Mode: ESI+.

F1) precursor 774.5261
184.0733 11.05; 313.2736 44.50 [C19H37O3+]; 339.2878 47.40 [C21H39O3+]; 577.5151 85.77 [C37H69O4+ (C4H8NO6P lost)]; 589.5193 100.00 [C38H69O4+ (C3H8NO6P lost)]; 594.5591 2.93; 594.5885 3.36; 595.5303 34.01 [C37H71O5+ (C4H6NO5P lost)]; 756.5665 4.60; 757.5803 6.09
Result: Fragments are those of a phosphatidylserine. Mass fits PS 35:2, C41H76NO10P, as [M+H]+. Observed at 5.9 min.

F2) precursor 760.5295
125.0003 3.60; 184.0732 100.00 [C5H15NO4P+]; 185.0763 43.53; 186.0778 19.01; 385.2737 2.72; 758.1484 8.84
Result: ether phosphatidylcholine; PC O-36:8; C44H74NO7P; [M+H]+. Observed at 6.5 min.

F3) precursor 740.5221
313.2740 13.61 [C19H37O3+]; 599.5013 100.00 [C39H67O4+ (C2H8NO4P lost)]; 740.5200 48.97 [C41H75NO8P+ (precursor)]
Result: [M+H]+ of PE 36:4, C41H74NO8P (rule-based lipid annotation). Observed at 6.5 min.

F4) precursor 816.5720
184.0732 9.73; 631.5654 100.00 [C41H75O4+ (C3H8NO6P lost)]; 675.5352 32.71; 758.5693 83.45 [C42H81NO8P+ (C2H2O2 lost)]; 816.5719 73.73 [C44H83NO10P+ (precursor)]
Result: Level 3: PS 38:2 | C44H82NO10P | [M+H]+. Sum composition; the individual chains are not resolved. Observed at 6.5 min.

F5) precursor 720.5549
184.0729 38.88 [C5H15NO4P+]; 185.0754 11.90; 186.0771 9.16; 577.5176 100.00 [C37H69O4+ (C2H10NO4P lost)]; 605.5527 2.22; 703.5256 7.18 [C39H76O8P+ (NH3 lost)]
Result: Composition C39H79NO8P+; not identified further. Likely class: Glycerophospholipids. (p = 0.98). Observed at 6.3 min.

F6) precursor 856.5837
184.0722 15.81 [C5H15NO4P+]; 343.0132 1.52; 357.0664 3.57 [C22H14O3P+]; 358.0702 2.30; 359.0647 2.56; 373.1000 2.34; 374.0993 1.63 [C15H21NO8P+]; 769.4661 1.38; 821.2059 3.91; 856.5856 100.00 [C50H83NO8P+ (precursor)]
Result: Lipid: PC 42:9 (C50H82NO8P, [M+H]+). Observed at 6.1 min.

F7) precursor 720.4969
184.0726 100.00 [C5H15NO4P+]; 185.0771 21.50; 186.0793 9.46; 336.2283 19.24 [C16H35NO4P+]; 385.2740 47.00 [C25H37O3+]; 523.4618 11.50; 577.5115 14.93; 579.4763 13.60 [C39H63O3+ (C2H8NO4P lost)]; 579.5094 10.44 [C40H67O2+ (CH4NO5P lost)]; 605.5492 84.94
Result: Composition C41H71NO7P+; not identified further. Likely class: Glycerophospholipids. (p = 0.91). Observed at 6.1 min.

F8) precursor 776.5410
184.0727 7.16; 591.5336 100.00 [C38H71O4+ (C3H8NO6P lost)]; 635.5020 10.51 [C35H72O7P+ (C6H7NO3 lost)]
Result: Fragments are those of a phosphatidylserine. Mass fits PS 35:1, C41H78NO10P, as [M+H]+. Observed at 6.1 min.

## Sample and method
Run type: pooled QC
Dataset: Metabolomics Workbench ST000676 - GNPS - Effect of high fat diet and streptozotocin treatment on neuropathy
